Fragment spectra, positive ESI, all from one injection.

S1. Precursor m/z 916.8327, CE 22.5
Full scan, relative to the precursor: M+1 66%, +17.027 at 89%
- 95.086 17 <C7H11+>
- 341.304 17 <C21H41O3+>
- 589.518 19 <C38H69O4+>
- 591.533 43 <C38H71O4+>
- 603.533 38 <C39H71O4+>
- 605.551 75 <C39H73O4+>
- 615.535 60 <C40H71O4+>
- 617.550 100 <C40H73O4+>
- 629.549 21 <C41H73O4+>
- 643.565 34 <C42H75O4+>
[M+NH4]+ of TG 55:3, C58H106O6 (rule-based lipid annotation). Only the total of carbons and double bonds is known. It comes off at 892 s.

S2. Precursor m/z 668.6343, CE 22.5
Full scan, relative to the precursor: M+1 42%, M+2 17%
- 73.036 6
- 88.113 8 <C5H14N+>
- 301.880 10
- 369.352 100 <C27H45+>
- 450.682 6
CE 18:1, C45H78O2, [M+NH4]+; cholesteryl ester by its class-specific fragments. It comes off at 892 s.

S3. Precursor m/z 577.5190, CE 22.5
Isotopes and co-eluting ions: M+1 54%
- 57.070 4 <C4H9+>
- 71.086 5 <C5H11+>
- 81.070 5 <C6H9+>
- 83.086 4 <C6H11+>
- 95.086 5 <C7H11+>
- 97.101 10 <C7H13+>
- 109.101 4 <C8H13+>
- 239.238 4 <C16H31O+>
- 265.252 9 <C18H33O+>
- 577.518 100 <C37H69O4+ (precursor)>
The ion is C37H69O4+. Likely class: Glycerolipids. Estimated probability 1.00. It comes off at 894 s.

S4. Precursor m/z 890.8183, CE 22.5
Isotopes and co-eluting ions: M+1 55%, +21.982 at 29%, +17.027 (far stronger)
- 95.086 7 <C7H11+>
- 577.519 47 <C37H69O4+>
- 579.533 24 <C37H71O4+>
- 589.521 35 <C38H69O4+>
- 591.535 100 <C38H71O4+>
- 603.530 10
- 605.551 34 <C39H73O4+>
- 606.621 9 <C40H80NO2+>
- 617.545 21
- 634.652 17 <C42H84NO2+>
Level 3: TG 53:2 | C56H104O6 | [M+NH4]+. Sum composition; the individual chains are not resolved. It comes off at 895 s.

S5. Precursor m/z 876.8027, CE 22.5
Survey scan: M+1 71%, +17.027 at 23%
- 265.252 6 <C18H33O+>
- 575.501 7 <C37H67O4+>
- 577.518 100 <C37H69O4+>
- 603.534 42 <C39H71O4+>
- 605.549 8 <C39H73O4+>
Level 3: TG 52:2 | C55H102O6 | [M+NH4]+. Only the total of carbons and double bonds is known. It comes off at 895 s.

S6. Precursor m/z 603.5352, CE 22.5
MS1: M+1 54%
- 67.060 5
- 69.070 6 <C5H9+>
- 81.070 5 <C6H9+>
- 83.086 12 <C6H11+>
- 95.085 11 <C7H11+>
- 97.101 5 <C7H13+>
- 109.101 5 <C8H13+>
- 121.101 5 <C9H13+>
- 265.254 12 <C18H33O+>
- 603.533 100 <C39H71O4+ (precursor)>
The ion is C39H71O4+. Likely class: Glycerolipids. Estimated probability 1.00. It comes off at 895 s.

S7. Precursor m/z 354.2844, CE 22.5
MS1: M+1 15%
- 59.049 7 <C3H7O+>
- 87.044 6 <C4H7O2+>
- 103.075 100 <C5H11O2+>
- 119.071 4 <C5H11O3+>
- 175.133 9 <C9H19O3+>
Ion C17H40NO6+, likely [M+NH4]+ of C17H36O6; structure open. Likely class: Organooxygen compounds. Estimated probability 0.93. It comes off at 896 s.
Possible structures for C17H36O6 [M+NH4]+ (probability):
  CCCCOCCOCCOCOCCOCCOCCCC: 0.24
  none of these: 0.76

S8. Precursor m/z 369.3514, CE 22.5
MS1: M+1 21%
- 81.070 10 <C6H9+>
- 95.086 7 <C7H11+>
- 109.101 8 <C8H13+>
- 135.116 12 <C10H15+>
- 147.117 15 <C11H15+>
- 149.133 11 <C11H17+>
- 161.133 24 <C12H17+>
- 175.148 10 <C13H19+>
- 243.211 6 <C18H27+>
- 369.351 100 <C27H45+ (precursor)>
The ion is C27H45+. Likely class: Steroids and steroid derivatives. Estimated probability 1.00. It comes off at 898 s.

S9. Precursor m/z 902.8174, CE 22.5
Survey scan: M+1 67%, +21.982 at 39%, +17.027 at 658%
- 81.070 3
- 264.269 10 <C18H34N+>
- 265.252 4
- 577.518 4 <C37H69O4+>
- 603.535 100 <C39H71O4+>
- 645.846 3
[M+NH4]+ of TG 54:3, C57H104O6 (rule-based lipid annotation). Only the total of carbons and double bonds is known. It comes off at 900 s.

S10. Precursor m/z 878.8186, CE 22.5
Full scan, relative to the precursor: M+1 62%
- 95.086 5 <C7H11+>
- 247.242 4 <C18H31+>
- 265.253 4 <C18H33O+>
- 313.274 11 <C19H37O3+>
- 341.305 9 <C21H41O3+>
- 551.504 4 <C35H67O4+>
- 577.519 65 <C37H69O4+>
- 579.534 100 <C37H71O4+>
- 605.550 44 <C39H73O4+>
- 607.567 7 <C39H75O4+>
Lipid: TG 52:1 (C55H104O6, [M+NH4]+). It comes off at 903 s.

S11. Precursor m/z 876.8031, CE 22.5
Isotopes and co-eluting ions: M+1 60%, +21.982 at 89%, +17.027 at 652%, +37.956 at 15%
- 95.086 3
- 265.253 4
- 575.508 4
- 577.520 100 <C37H69O4+>
- 603.535 41 <C39H71O4+>
- 605.552 6 <C39H73O4+>
triacylglycerol; TG 52:2; C55H102O6; [M+NH4]+. Sum composition; the individual chains are not resolved. It comes off at 903 s.

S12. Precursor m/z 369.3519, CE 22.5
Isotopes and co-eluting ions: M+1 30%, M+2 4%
- 81.070 7 <C6H9+>
- 95.085 7 <C7H11+>
- 109.101 7 <C8H13+>
- 135.117 12 <C10H15+>
- 147.117 12 <C11H15+>
- 149.132 9 <C11H17+>
- 161.132 22 <C12H17+>
- 175.148 10 <C13H19+>
- 203.179 7 <C15H23+>
- 369.351 100 <C27H45+ (precursor)>
The ion is C27H45+. Likely class: Steroids and steroid derivatives. May be an in-source fragment. Estimated probability 1.00. It comes off at 906 s.

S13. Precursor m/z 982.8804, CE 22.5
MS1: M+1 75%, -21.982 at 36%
- 81.070 31 <C6H9+>
- 92.128 24
- 388.392 26 <C27H50N+>
- 426.341 23
- 454.133 26
- 605.550 48 <C39H73O4+>
- 659.596 36 <C43H79O4+>
- 681.581 100 <C45H77O4+>
- 683.594 46 <C45H79O4+>
- 938.946 31
The ion is C63H116NO6+. Likely class: Glycerolipids. Estimated probability 0.99. It comes off at 906 s.

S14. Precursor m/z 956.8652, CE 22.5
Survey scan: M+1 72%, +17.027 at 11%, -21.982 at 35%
- 81.070 13 <C6H9+>
- 107.086 8 <C8H11+>
- 271.243 25 <C20H31+>
- 341.301 10
- 367.321 11 <C23H43O3+>
- 579.534 17 <C37H71O4+>
- 629.551 19 <C41H73O4+>
- 633.581 100 <C41H77O4+>
- 655.563 37 <C43H75O4+>
- 657.581 29 <C43H77O4+>
triacylglycerol; TG 58:4; C61H110O6; [M+NH4]+. It comes off at 907 s.

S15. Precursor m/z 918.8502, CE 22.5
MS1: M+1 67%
- 88.112 18
- 589.517 8 <C38H69O4+>
- 591.532 33 <C38H71O4+>
- 593.551 14 <C38H73O4+>
- 605.549 49 <C39H73O4+>
- 617.552 65 <C40H73O4+>
- 619.566 100 <C40H75O4+>
- 633.582 20 <C41H77O4+>
- 645.581 26 <C42H77O4+>
- 647.598 16 <C42H79O4+>
The ion is C58H112NO6+. Likely class: Glycerolipids. Estimated probability 1.00. It comes off at 908 s.

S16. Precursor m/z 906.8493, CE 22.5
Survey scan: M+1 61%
- 81.070 5 <C6H9+>
- 83.086 5 <C6H11+>
- 95.086 6 <C7H11+>
- 577.519 9 <C37H69O4+>
- 579.536 11 <C37H71O4+>
- 605.550 100 <C39H73O4+>
- 606.552 7
- 607.566 61 <C39H75O4+>
- 619.565 6 <C40H75O4+>
- 633.582 18 <C41H77O4+>
Lipid: TG 54:1 (C57H108O6, [M+NH4]+). It comes off at 908 s.

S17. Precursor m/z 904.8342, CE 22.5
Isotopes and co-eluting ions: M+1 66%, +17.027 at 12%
- 109.101 3
- 265.252 10 <C18H33O+>
- 577.516 12 <C37H69O4+>
- 603.535 45 <C39H71O4+>
- 604.538 7
- 605.549 100 <C39H73O4+>
- 631.566 12 <C41H75O4+>
triacylglycerol; TG 54:2; C57H106O6; [M+NH4]+. It comes off at 908 s.

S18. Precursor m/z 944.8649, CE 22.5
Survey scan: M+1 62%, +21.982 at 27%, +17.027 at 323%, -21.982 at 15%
- 88.112 39
- 295.329 25
- 575.417 29
- 643.565 100 <C42H75O4+>
- 663.187 31
The ion is C60H114NO6+. Likely class: Glycerolipids. Estimated probability 0.94. It comes off at 910 s.

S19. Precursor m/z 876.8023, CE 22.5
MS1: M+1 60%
- 95.085 3
- 577.518 100 <C37H69O4+>
- 603.534 37 <C39H71O4+>
- 605.547 9 <C39H73O4+>
triacylglycerol; TG 52:2; C55H102O6; [M+NH4]+. Sum composition; the individual chains are not resolved. It comes off at 911 s.

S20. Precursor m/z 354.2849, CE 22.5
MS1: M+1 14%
- 59.050 6 <C3H7O+>
- 87.044 6 <C4H7O2+>
- 103.075 100 <C5H11O2+>
- 119.070 3
- 175.133 9 <C9H19O3+>
Ion C17H40NO6+, likely [M+NH4]+ of C17H36O6; structure open. Likely class: Organooxygen compounds. Estimated probability 0.93. It comes off at 912 s.
Possible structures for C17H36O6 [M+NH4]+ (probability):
  CCCCOCCOCCOCOCCOCCOCCCC: 0.24
  none of these: 0.76

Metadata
Species: Homo sapiens
Acquired on: Thermo Q Exactive Orbitrap
Time: 24 h
Strain: HepG2
Method: Reversed phase; Acquity CSH C18 (100 x 2.1mm, 1.7um)
Material: HepG2 cells
Treatment: desaturase inhibitor
Run details: variable: SDC_i
Project: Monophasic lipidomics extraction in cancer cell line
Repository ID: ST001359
